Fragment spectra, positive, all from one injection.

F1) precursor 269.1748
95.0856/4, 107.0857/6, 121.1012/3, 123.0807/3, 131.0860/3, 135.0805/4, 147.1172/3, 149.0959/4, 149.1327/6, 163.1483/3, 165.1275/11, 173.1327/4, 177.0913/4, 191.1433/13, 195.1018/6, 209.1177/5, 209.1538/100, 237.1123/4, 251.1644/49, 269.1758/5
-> The ion is C15H25O4+. (p = 1.00). Elutes at 488 s.
Fragment ions: 107.0857 C8H11+ (loss of C7H14O4) | 149.0959 C10H13O+ (loss of C5H12O3) | 149.1327 C11H17+ (loss of C4H8O4) | 165.1275 C11H17O+ (loss of C4H8O3) | 173.1327 C13H17+ (loss of C2H8O4) | 191.1433 C13H19O+ (loss of C2H6O3) | 195.1018 C11H15O3+ (loss of C4H10O) | 209.1177 C12H17O3+ (loss of C3H8O) | 209.1538 C13H21O2+ (loss of C2H4O2) | 251.1644 C15H23O3+ (loss of H2O) | 269.1758 C15H25O4+ (precursor)

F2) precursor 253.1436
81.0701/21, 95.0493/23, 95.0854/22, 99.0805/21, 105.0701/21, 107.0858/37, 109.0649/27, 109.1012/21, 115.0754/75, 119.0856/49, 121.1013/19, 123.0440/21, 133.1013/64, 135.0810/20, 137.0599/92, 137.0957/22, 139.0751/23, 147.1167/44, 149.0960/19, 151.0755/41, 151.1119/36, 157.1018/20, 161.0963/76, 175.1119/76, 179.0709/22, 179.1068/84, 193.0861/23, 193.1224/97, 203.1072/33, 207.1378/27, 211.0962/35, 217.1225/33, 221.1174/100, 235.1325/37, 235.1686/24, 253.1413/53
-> Unknown. Elutes at 487 s.

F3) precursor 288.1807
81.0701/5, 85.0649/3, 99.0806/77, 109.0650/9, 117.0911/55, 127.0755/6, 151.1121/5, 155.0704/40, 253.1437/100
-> The ion is C14H26NO5+. (p = 1.00). Elutes at 486 s.
Fragment ions: 81.0701 C6H9+ | 99.0806 C6H11O+ (loss of C8H15NO4) | 109.0650 C7H9O+ (loss of C7H17NO4) | 117.0911 C6H13O2+ (loss of C8H13NO3) | 127.0755 C7H11O2+ (loss of C7H15NO3) | 151.1121 C10H15O+ (loss of C4H11NO4) | 155.0704 C8H11O3+ (loss of C6H15NO2) | 253.1437 C14H21O4+ (loss of H2O + NH3)

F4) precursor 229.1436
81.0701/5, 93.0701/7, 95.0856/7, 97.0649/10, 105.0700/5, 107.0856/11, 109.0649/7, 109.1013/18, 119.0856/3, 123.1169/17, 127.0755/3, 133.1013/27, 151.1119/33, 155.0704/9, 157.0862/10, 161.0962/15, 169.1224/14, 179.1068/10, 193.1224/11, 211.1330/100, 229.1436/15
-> Likely formula C12H20O4 ([M+H]+, ion C12H21O4+). (p = 0.99). Elutes at 474 s.
Fragment ions: 81.0701 C6H9+ (loss of C6H12O4) | 93.0701 C7H9+ (loss of C5H12O4) | 95.0856 C7H11+ (loss of C5H10O4) | 97.0649 C6H9O+ (loss of C6H12O3) | 105.0700 C8H9+ (loss of C4H12O4) | 107.0856 C8H11+ (loss of C4H10O4) | 109.0649 C7H9O+ (loss of C5H12O3) | 109.1013 C8H13+ (loss of C4H8O4) | 123.1169 C9H15+ (loss of C3H6O4) | 133.1013 C10H13+ (loss of C2H8O4) | 151.1119 C10H15O+ (loss of C2H6O3) | 155.0704 C8H11O3+ (loss of C4H10O) | 157.0862 C8H13O3+ (loss of C4H8O) | 161.0962 C11H13O+ (loss of CH8O3) | 169.1224 C10H17O2+ (loss of C2H4O2) | 179.1068 C11H15O2+ (loss of CH6O2) | 193.1224 C12H17O2+ (loss of 2 H2O) | 211.1330 C12H19O3+ (loss of H2O) | 229.1436 C12H21O4+ (precursor)

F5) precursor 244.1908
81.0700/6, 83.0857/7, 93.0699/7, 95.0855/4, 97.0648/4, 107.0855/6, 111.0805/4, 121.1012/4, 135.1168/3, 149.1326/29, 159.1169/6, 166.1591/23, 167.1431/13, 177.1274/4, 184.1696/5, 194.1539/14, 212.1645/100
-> Likely formula C13H25NO3 ([M+H]+, ion C13H26NO3+). (p = 1.00). Elutes at 488 s.
Fragment ions: 81.0700 C6H9+ (loss of C7H17NO3) | 83.0857 C6H11+ (loss of C7H15NO3) | 93.0699 C7H9+ (loss of C6H17NO3) | 107.0855 C8H11+ (loss of C5H15NO3) | 121.1012 C9H13+ (loss of C4H13NO3) | 149.1326 C11H17+ (loss of C2H9NO3) | 159.1169 C12H15+ (loss of CH11NO3) | 166.1591 C11H20N+ (loss of C2H6O3) | 167.1431 C11H19O+ (loss of C2H7NO2) | 177.1274 C12H17O+ (loss of CH9NO2) | 184.1696 C11H22NO+ (loss of C2H4O2) | 194.1539 C12H20NO+ (loss of CH6O2) | 212.1645 C12H22NO2+ (loss of CH4O)

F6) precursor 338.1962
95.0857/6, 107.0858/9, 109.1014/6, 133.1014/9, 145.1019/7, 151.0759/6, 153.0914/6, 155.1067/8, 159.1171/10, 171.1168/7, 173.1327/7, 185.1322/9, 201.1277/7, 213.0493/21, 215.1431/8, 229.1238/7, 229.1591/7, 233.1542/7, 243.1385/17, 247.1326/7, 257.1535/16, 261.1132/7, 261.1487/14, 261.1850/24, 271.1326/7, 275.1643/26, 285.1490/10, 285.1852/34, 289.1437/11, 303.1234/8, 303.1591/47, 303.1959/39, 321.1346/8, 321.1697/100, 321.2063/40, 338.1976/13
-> Likely formula C18H24O5 ([M+NH4]+, ion C18H28NO5+). (p = 0.97). Elutes at 486 s.
Fragment ions: 95.0857 C7H11+ | 107.0858 C8H11+ | 109.1014 C8H13+ | 133.1014 C10H13+ | 145.1019 C11H13+ (loss of C7H15NO5) | 151.0759 C9H11O2+ (loss of C9H17NO3) | 153.0914 C9H13O2+ (loss of C9H15NO3) | 155.1067 C9H15O2+ (loss of C9H13NO3) | 159.1171 C12H15+ (loss of C6H13NO5) | 171.1168 C13H15+ (loss of C5H13NO5) | 173.1327 C13H17+ (loss of C5H11NO5) | 185.1322 C14H17+ (loss of C4H11NO5) | 201.1277 C14H17O+ (loss of C4H11NO4) | 215.1431 C15H19O+ (loss of C3H9NO4) | 229.1591 C16H21O+ (loss of C2H7NO4) | 233.1542 C15H21O2+ (loss of C3H7NO3) | 243.1385 C16H19O2+ (loss of C2H9NO3) | 247.1326 C15H19O3+ (loss of C3H9NO2) | 257.1535 C17H21O2+ (loss of CH7NO3) | 261.1132 C15H17O4+ (loss of C3H11NO) | 261.1487 C16H21O3+ (loss of C2H7NO2) | 261.1850 C17H25O2+ (loss of CH3NO3) | 271.1326 C17H19O3+ (loss of CH9NO2) | 275.1643 C17H23O3+ (loss of CH5NO2) | 285.1490 C18H21O3+ (loss of 2 H2O + NH3) | 289.1437 C17H21O4+ (loss of CH7NO) | 303.1591 C18H23O4+ (loss of H2O + NH3) | 321.1697 C18H25O5+ (loss of NH3) | 338.1976 C18H28NO5+ (precursor)

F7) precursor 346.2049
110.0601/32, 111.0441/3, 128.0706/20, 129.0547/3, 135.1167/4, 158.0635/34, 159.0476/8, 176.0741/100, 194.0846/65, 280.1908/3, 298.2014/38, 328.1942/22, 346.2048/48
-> Ion formula probably C17H32NO4S+. (p = 0.87). Elutes at 479 s.
Fragment ions: 110.0601 C6H8NO+ | 128.0706 C6H10NO2+ | 135.1167 C10H15+ | 158.0635 C7H12NOS+ (loss of C10H20O3) | 159.0476 C7H11O2S+ (loss of C10H21NO2) | 176.0741 C7H14NO2S+ (loss of C10H18O2) | 194.0846 C7H16NO3S+ (loss of C10H16O) | 298.2014 C16H28NO4+ (loss of CH4S) | 328.1942 C17H30NO3S+ (loss of H2O) | 346.2048 C17H32NO4S+ (precursor)

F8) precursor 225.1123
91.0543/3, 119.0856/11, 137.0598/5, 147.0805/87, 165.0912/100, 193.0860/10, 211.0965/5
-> The ion is C12H17O4+. (p = 1.00). Elutes at 480 s.
Fragment ions: 119.0856 C9H11+ (loss of C3H6O4) | 137.0598 C8H9O2+ (loss of C4H8O2) | 147.0805 C10H11O+ (loss of C2H6O3) | 165.0912 C10H13O2+ (loss of C2H4O2) | 193.0860 C11H13O3+ (loss of CH4O) | 211.0965 C11H15O4+ (loss of CH2)

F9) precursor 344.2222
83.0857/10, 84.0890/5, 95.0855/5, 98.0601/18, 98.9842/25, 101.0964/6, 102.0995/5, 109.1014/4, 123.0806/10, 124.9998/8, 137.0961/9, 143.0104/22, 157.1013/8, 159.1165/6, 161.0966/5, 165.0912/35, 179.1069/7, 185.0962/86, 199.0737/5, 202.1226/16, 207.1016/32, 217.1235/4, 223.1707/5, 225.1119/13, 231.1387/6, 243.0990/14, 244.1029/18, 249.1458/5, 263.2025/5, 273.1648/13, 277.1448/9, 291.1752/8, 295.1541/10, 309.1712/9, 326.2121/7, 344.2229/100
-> The ion is C21H30NO3+. (p = 0.97). Elutes at 484 s.
Fragment ions: 83.0857 C6H11+ | 95.0855 C7H11+ | 98.0601 C5H8NO+ | 101.0964 C6H13O+ | 109.1014 C8H13+ | 123.0806 C8H11O+ | 137.0961 C9H13O+ | 157.1013 C12H13+ (loss of C9H17NO3) | 159.1165 C12H15+ (loss of C9H15NO3) | 161.0966 C11H13O+ (loss of C10H17NO2) | 165.0912 C10H13O2+ (loss of C11H17NO) | 179.1069 C11H15O2+ (loss of C10H15NO) | 185.0962 C13H13O+ (loss of C8H17NO2) | 202.1226 C13H16NO+ (loss of C8H14O2) | 207.1016 C12H15O3+ (loss of C9H15N) | 231.1387 C15H19O2+ (loss of C6H11NO) | 273.1648 C21H21+ (loss of H9NO3) | 291.1752 C21H23O+ (loss of 2 H2O + NH3) | 326.2121 C21H28NO2+ (loss of H2O) | 344.2229 C21H30NO3+ (precursor)

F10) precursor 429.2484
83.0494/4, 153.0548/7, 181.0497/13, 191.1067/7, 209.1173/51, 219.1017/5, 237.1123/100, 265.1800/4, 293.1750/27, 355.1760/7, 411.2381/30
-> The ion is C22H37O8+. (p = 0.98). Elutes at 484 s.
Fragment ions: 153.0548 C8H9O3+ | 181.0497 C9H9O4+ | 191.1067 C12H15O2+ | 209.1173 C12H17O3+ | 219.1017 C13H15O3+ | 237.1123 C13H17O4+ (loss of C9H20O4) | 293.1750 C17H25O4+ (loss of C5H12O4) | 355.1760 C18H27O7+ (loss of C4H10O) | 411.2381 C22H35O7+ (loss of H2O)

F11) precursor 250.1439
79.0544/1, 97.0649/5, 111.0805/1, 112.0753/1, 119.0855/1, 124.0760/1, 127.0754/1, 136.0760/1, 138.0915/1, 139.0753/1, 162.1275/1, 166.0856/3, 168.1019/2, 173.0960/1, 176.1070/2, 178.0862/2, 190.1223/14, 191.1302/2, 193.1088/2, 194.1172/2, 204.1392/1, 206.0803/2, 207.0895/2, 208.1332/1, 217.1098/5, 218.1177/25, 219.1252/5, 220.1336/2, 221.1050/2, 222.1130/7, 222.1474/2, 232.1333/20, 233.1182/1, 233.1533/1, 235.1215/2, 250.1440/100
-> The ion is C14H20NO3+. (p = 0.99). Elutes at 478 s.
Fragment ions: 79.0544 C6H7+ (loss of C8H13NO3) | 97.0649 C6H9O+ (loss of C8H11NO2) | 111.0805 C7H11O+ (loss of C7H9NO2) | 112.0753 C6H10NO+ (loss of C8H10O2) | 119.0855 C9H11+ (loss of C5H9NO3) | 162.1275 C11H16N+ (loss of C3H4O3) | 166.0856 C9H12NO2+ (loss of C5H8O) | 168.1019 C9H14NO2+ (loss of C5H6O) | 176.1070 C11H14NO+ (loss of C3H6O2) | 178.0862 C10H12NO2+ (loss of C4H8O) | 190.1223 C12H16NO+ (loss of C2H4O2) | 194.1172 C11H16NO2+ (loss of C3H4O) | 204.1392 C13H18NO+ (loss of CH2O2) | 206.0803 C11H12NO3+ (loss of C3H8) | 208.1332 C12H18NO2+ (loss of C2H2O) | 217.1098 C13H15NO2+• | 218.1177 C13H16NO2+ (loss of CH4O) | 219.1252 C13H17NO2+• | 220.1336 C13H18NO2+ (loss of CH2O) | 222.1130 C12H16NO3+ (loss of C2H4) | 232.1333 C14H18NO2+ (loss of H2O) | 233.1182 C14H17O3+ (loss of NH3) | 250.1440 C14H20NO3+ (precursor)

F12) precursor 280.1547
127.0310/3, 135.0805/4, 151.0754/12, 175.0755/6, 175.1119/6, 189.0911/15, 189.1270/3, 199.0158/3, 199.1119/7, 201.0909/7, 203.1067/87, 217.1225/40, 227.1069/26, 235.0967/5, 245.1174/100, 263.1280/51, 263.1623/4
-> Likely formula C15H18O4 ([M+NH4]+, ion C15H22NO4+). (p = 0.99). Elutes at 482 s.
Fragment ions: 151.0754 C9H11O2+ (loss of C6H11NO2) | 175.0755 C11H11O2+ (loss of C4H11NO2) | 175.1119 C12H15O+ (loss of C3H7NO3) | 189.0911 C12H13O2+ (loss of C3H9NO2) | 199.1119 C14H15O+ (loss of CH7NO3) | 201.0909 C13H13O2+ (loss of C2H9NO2) | 203.1067 C13H15O2+ (loss of C2H7NO2) | 217.1225 C14H17O2+ (loss of CH5NO2) | 227.1069 C15H15O2+ (loss of 2 H2O + NH3) | 235.0967 C13H15O4+ (loss of C2H7N) | 245.1174 C15H17O3+ (loss of H2O + NH3) | 263.1280 C15H19O4+ (loss of NH3)

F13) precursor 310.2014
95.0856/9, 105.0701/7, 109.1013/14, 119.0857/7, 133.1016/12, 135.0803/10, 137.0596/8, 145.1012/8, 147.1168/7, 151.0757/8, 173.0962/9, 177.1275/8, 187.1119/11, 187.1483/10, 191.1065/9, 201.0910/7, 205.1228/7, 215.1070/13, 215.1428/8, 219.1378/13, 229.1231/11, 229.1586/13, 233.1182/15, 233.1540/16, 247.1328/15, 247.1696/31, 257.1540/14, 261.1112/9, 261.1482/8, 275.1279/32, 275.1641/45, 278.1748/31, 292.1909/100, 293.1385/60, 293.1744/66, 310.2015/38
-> The ion is C17H28NO4+. (p = 1.00). Elutes at 489 s.
Fragment ions: 95.0856 C7H11+ | 105.0701 C8H9+ | 109.1013 C8H13+ | 119.0857 C9H11+ (loss of C8H17NO4) | 133.1016 C10H13+ (loss of C7H15NO4) | 135.0803 C9H11O+ (loss of C8H17NO3) | 137.0596 C8H9O2+ (loss of C9H19NO2) | 145.1012 C11H13+ (loss of C6H15NO4) | 147.1168 C11H15+ (loss of C6H13NO4) | 151.0757 C9H11O2+ (loss of C8H17NO2) | 177.1275 C12H17O+ (loss of C5H11NO3) | 187.1483 C14H19+ (loss of C3H9NO4) | 191.1065 C12H15O2+ (loss of C5H13NO2) | 205.1228 C13H17O2+ (loss of C4H11NO2) | 215.1070 C14H15O2+ (loss of C3H13NO2) | 215.1428 C15H19O+ (loss of C2H9NO3) | 219.1378 C14H19O2+ (loss of C3H9NO2) | 229.1231 C15H17O2+ (loss of C2H11NO2) | 229.1586 C16H21O+ (loss of CH7NO3) | 233.1182 C14H17O3+ (loss of C3H11NO) | 233.1540 C15H21O2+ (loss of C2H7NO2) | 247.1328 C15H19O3+ (loss of C2H9NO) | 247.1696 C16H23O2+ (loss of CH5NO2) | 257.1540 C17H21O2+ (loss of 2 H2O + NH3) | 261.1482 C16H21O3+ (loss of CH7NO) | 275.1641 C17H23O3+ (loss of H2O + NH3) | 278.1748 C16H24NO3+ (loss of CH4O) | 292.1909 C17H26NO3+ (loss of H2O) | 293.1744 C17H25O4+ (loss of NH3) | 310.2015 C17H28NO4+ (precursor)

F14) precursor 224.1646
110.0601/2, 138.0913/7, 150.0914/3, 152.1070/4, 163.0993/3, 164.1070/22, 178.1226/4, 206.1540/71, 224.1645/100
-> Likely formula C13H21NO2 ([M+H]+, ion C13H22NO2+). (p = 0.85). Elutes at 484 s.
Fragment ions: 138.0913 C8H12NO+ (loss of C5H10O) | 152.1070 C9H14NO+ (loss of C4H8O) | 164.1070 C10H14NO+ (loss of C3H8O) | 178.1226 C11H16NO+ (loss of C2H6O) | 206.1540 C13H20NO+ (loss of H2O) | 224.1645 C13H22NO2+ (precursor)

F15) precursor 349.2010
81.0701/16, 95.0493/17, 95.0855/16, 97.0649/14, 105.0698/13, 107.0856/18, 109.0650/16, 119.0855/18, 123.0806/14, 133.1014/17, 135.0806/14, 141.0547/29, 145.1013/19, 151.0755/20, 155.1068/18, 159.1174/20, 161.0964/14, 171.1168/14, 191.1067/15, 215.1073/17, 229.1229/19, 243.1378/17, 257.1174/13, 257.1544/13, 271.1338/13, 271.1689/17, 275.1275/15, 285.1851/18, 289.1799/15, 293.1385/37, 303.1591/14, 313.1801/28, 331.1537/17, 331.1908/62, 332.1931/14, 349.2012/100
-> The ion is C20H29O5+. (p = 1.00). Elutes at 474 s.
Fragment ions: 81.0701 C6H9+ | 95.0493 C6H7O+ | 95.0855 C7H11+ | 97.0649 C6H9O+ | 105.0698 C8H9+ | 107.0856 C8H11+ | 109.0650 C7H9O+ | 119.0855 C9H11+ | 123.0806 C8H11O+ | 133.1014 C10H13+ | 135.0806 C9H11O+ | 141.0547 C7H9O3+ | 145.1013 C11H13+ | 151.0755 C9H11O2+ (loss of C11H18O3) | 155.1068 C9H15O2+ (loss of C11H14O3) | 159.1174 C12H15+ (loss of C8H14O5) | 161.0964 C11H13O+ (loss of C9H16O4) | 171.1168 C13H15+ (loss of C7H14O5) | 191.1067 C12H15O2+ (loss of C8H14O3) | 215.1073 C14H15O2+ (loss of C6H14O3) | 229.1229 C15H17O2+ (loss of C5H12O3) | 243.1378 C16H19O2+ (loss of C4H10O3) | 257.1544 C17H21O2+ (loss of C3H8O3) | 271.1338 C17H19O3+ (loss of C3H10O2) | 271.1689 C18H23O2+ (loss of C2H6O3) | 275.1275 C16H19O4+ (loss of C4H10O) | 285.1851 C19H25O2+ (loss of CH2O2 + H2O) | 289.1799 C18H25O3+ (loss of C2H4O2) | 293.1385 C16H21O5+ (loss of C4H8) | 303.1591 C18H23O4+ (loss of C2H6O) | 313.1801 C20H25O3+ (loss of 2 H2O) | 331.1908 C20H27O4+ (loss of H2O) | 349.2012 C20H29O5+ (precursor)

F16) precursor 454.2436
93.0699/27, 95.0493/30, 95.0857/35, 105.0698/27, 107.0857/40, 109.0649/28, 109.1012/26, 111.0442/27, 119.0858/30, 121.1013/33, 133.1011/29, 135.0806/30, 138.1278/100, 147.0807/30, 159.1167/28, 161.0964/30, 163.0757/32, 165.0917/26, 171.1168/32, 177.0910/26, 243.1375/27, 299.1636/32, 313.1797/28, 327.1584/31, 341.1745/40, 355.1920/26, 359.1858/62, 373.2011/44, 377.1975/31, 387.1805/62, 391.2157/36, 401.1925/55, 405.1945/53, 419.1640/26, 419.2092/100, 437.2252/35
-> The ion is C23H36NO8+. (p = 0.99). Elutes at 476 s.
Fragment ions: 93.0699 C7H9+ | 95.0493 C6H7O+ | 95.0857 C7H11+ | 105.0698 C8H9+ | 107.0857 C8H11+ | 109.0649 C7H9O+ | 109.1012 C8H13+ | 111.0442 C6H7O2+ | 119.0858 C9H11+ | 121.1013 C9H13+ | 133.1011 C10H13+ | 135.0806 C9H11O+ | 147.0807 C10H11O+ | 159.1167 C12H15+ | 161.0964 C11H13O+ | 163.0757 C10H11O2+ | 165.0917 C10H13O2+ | 171.1168 C13H15+ | 177.0910 C11H13O2+ | 243.1375 C16H19O2+ | 313.1797 C20H25O3+ (loss of C3H11NO5) | 327.1584 C20H23O4+ (loss of C3H13NO4) | 341.1745 C21H25O4+ (loss of C2H11NO4) | 359.1858 C21H27O5+ (loss of C2H9NO3) | 373.2011 C22H29O5+ (loss of CH7NO3) | 387.1805 C22H27O6+ (loss of CH9NO2)

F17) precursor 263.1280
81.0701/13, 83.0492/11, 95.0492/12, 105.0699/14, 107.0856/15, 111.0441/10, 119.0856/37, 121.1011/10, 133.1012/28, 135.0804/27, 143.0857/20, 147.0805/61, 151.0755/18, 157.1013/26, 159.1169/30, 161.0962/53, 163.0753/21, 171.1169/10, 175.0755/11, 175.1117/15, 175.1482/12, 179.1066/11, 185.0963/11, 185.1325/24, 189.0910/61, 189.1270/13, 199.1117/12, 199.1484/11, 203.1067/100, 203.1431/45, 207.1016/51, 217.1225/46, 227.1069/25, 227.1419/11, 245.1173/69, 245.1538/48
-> The ion is C15H19O4+. (p = 1.00) Co-elutes with F12, which gives this ion as a fragment: possibly formed in the source. Elutes at 482 s.
Fragment ions: 81.0701 C6H9+ (loss of C9H10O4) | 83.0492 C5H7O+ (loss of C10H12O3) | 95.0492 C6H7O+ (loss of C9H12O3) | 105.0699 C8H9+ (loss of C7H10O4) | 107.0856 C8H11+ (loss of C7H8O4) | 111.0441 C6H7O2+ (loss of C9H12O2) | 119.0856 C9H11+ (loss of C6H8O4) | 121.1011 C9H13+ (loss of C6H6O4) | 133.1012 C10H13+ (loss of C5H6O4) | 135.0804 C9H11O+ (loss of C6H8O3) | 143.0857 C11H11+ (loss of C4H8O4) | 147.0805 C10H11O+ (loss of C5H8O3) | 151.0755 C9H11O2+ (loss of C6H8O2) | 157.1013 C12H13+ (loss of C3H6O4) | 159.1169 C12H15+ (loss of C3H4O4) | 161.0962 C11H13O+ (loss of C4H6O3) | 163.0753 C10H11O2+ (loss of C5H8O2) | 171.1169 C13H15+ (loss of C2H4O4) | 175.0755 C11H11O2+ (loss of C4H8O2) | 175.1117 C12H15O+ (loss of C3H4O3) | 175.1482 C13H19+ (loss of C2O4) | 179.1066 C11H15O2+ (loss of C4H4O2) | 185.0963 C13H13O+ (loss of C2H6O3) | 185.1325 C14H17+ (loss of CH2O4) | 189.0910 C12H13O2+ (loss of C3H6O2) | 189.1270 C13H17O+ (loss of C2H2O3) | 199.1117 C14H15O+ (loss of CH2O2 + H2O) | 203.1067 C13H15O2+ (loss of C2H4O2) | 207.1016 C12H15O3+ (loss of C3H4O) | 217.1225 C14H17O2+ (loss of CH2O2) | 227.1069 C15H15O2+ (loss of 2 H2O) | 245.1173 C15H17O3+ (loss of H2O)

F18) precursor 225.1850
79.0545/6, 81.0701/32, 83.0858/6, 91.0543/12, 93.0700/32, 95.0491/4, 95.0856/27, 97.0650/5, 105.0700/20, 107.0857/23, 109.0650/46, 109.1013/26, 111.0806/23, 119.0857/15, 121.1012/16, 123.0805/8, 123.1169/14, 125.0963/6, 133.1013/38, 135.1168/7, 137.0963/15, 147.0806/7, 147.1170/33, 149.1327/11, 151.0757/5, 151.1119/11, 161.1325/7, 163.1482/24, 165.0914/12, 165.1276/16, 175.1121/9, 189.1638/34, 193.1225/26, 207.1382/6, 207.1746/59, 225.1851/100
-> The ion is C14H25O2+. (p = 1.00). Elutes at 475 s.
Fragment ions: 79.0545 C6H7+ (loss of C8H18O2) | 81.0701 C6H9+ (loss of C8H16O2) | 83.0858 C6H11+ (loss of C8H14O2) | 91.0543 C7H7+ (loss of C7H18O2) | 93.0700 C7H9+ (loss of C7H16O2) | 95.0491 C6H7O+ (loss of C8H18O) | 95.0856 C7H11+ (loss of C7H14O2) | 97.0650 C6H9O+ (loss of C8H16O) | 105.0700 C8H9+ (loss of C6H16O2) | 107.0857 C8H11+ (loss of C6H14O2) | 109.0650 C7H9O+ (loss of C7H16O) | 109.1013 C8H13+ (loss of C6H12O2) | 111.0806 C7H11O+ (loss of C7H14O) | 119.0857 C9H11+ (loss of C5H14O2) | 121.1012 C9H13+ (loss of C5H12O2) | 123.0805 C8H11O+ (loss of C6H14O) | 123.1169 C9H15+ (loss of C5H10O2) | 125.0963 C8H13O+ (loss of C6H12O) | 135.1168 C10H15+ (loss of C4H10O2) | 137.0963 C9H13O+ (loss of C5H12O) | 147.1170 C11H15+ (loss of C3H10O2) | 149.1327 C11H17+ (loss of C3H8O2) | 151.1119 C10H15O+ (loss of C4H10O) | 161.1325 C12H17+ (loss of C2H8O2) | 163.1482 C12H19+ (loss of C2H6O2) | 165.1276 C11H17O+ (loss of C3H8O) | 189.1638 C14H21+ (loss of 2 H2O) | 207.1746 C14H23O+ (loss of H2O) | 225.1851 C14H25O2+ (precursor)

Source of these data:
Source given for the study: Ocean Environmental Samples
Acquired on: Q Exactive
Study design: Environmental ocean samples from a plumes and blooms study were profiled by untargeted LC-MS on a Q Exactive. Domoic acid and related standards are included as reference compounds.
Sample metadata: method: Q Exactive LC-MS
Project: 220420 PlumesBlooms EnvMetabOrbi
Keywords: Ocean
MassIVE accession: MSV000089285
